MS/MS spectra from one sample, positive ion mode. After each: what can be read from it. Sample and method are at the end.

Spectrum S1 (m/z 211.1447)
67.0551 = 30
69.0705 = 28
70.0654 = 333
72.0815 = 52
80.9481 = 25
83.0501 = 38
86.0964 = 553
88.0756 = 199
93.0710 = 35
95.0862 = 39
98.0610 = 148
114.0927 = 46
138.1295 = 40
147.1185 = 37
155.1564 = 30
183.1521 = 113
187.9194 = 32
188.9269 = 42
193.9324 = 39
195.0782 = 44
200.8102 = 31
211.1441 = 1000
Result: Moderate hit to Cyclo(proline-leucine), CC(C)CC1N=C(O)C2CCCN2C1=O; C11H18N2O2 as [M+H]+. The formula is firmer than the structure. (Organic acids and derivatives > Carboxylic acids and derivatives). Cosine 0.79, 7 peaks. Retention 13 s.
Peaks: 70.0654: C4H8N+ | 86.0964: C5H12N+ | 98.0610: C5H8NO+ | 114.0927: C6H12NO+ (loss of C5H7NO) | 211.1441: C11H19N2O2+ (precursor)

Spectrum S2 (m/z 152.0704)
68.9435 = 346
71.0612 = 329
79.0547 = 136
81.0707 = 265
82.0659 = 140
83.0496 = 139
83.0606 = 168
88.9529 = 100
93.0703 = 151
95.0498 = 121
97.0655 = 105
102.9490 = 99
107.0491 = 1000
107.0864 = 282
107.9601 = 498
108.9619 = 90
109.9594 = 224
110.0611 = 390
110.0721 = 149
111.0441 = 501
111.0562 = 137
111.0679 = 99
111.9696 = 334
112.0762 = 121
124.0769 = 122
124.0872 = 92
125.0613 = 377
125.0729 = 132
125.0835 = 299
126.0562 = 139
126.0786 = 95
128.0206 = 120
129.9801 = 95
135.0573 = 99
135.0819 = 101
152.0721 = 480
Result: Ion formula C8H10NO2+; adduct and structure open. Retention 15 s.
Peaks: 79.0547: C6H7+ (loss of C2H3NO2) | 81.0707: C6H9+ (loss of C2HNO2) | 82.0659: C5H8N+ (loss of C3H2O2) | 83.0496: C5H7O+ (loss of C3H3NO) | 93.0703: C7H9+ (loss of CHNO2) | 95.0498: C6H7O+ (loss of C2H3NO) | 97.0655: C6H9O+ (loss of C2HNO) | 107.0491: C7H7O+ (loss of CH3NO) | 110.0611: C6H8NO+ (loss of C2H2O) | 111.0441: C6H7O2+ (loss of C2H3N) | 124.0769: C7H10NO+ (loss of CO) | 126.0562: C6H8NO2+ (loss of C2H2) | 152.0721: C8H10NO2+ (precursor)

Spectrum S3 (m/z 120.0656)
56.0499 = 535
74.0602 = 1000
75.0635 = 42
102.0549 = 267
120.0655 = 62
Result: C4H10NO3+; most likely C4H9NO3 as [M+H]+. No structure assigned. Retention 17 s.
Ranked candidates for C4H9NO3 [M+H]+: threonine, CC(O)C(N)C(=O)O (16%) | none of these (84%)
Peaks: 56.0499: C3H6N+ (loss of CH2O2 + H2O) | 74.0602: C3H8NO+ (loss of CH2O2) | 102.0549: C4H8NO2+ (loss of H2O) | 120.0655: C4H10NO3+ (precursor)

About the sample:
Organism: Mus musculus
MS platform: Q-Exactive
Preparation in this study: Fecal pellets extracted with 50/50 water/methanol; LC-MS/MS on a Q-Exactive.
Dose: 8 weeks
Material: feces
Medium: high-fat diet
Genotype: LDLR knockout
Setting: In chamber
Cage: 2
Latitude and longitude as deposited: 32.84 N, 117.26 W
Extract: 50/50 water/methanol
Treatment: intermittent hypoxia (IHH)
Time: collection 14
Study: Mouse Fecal Metabolites
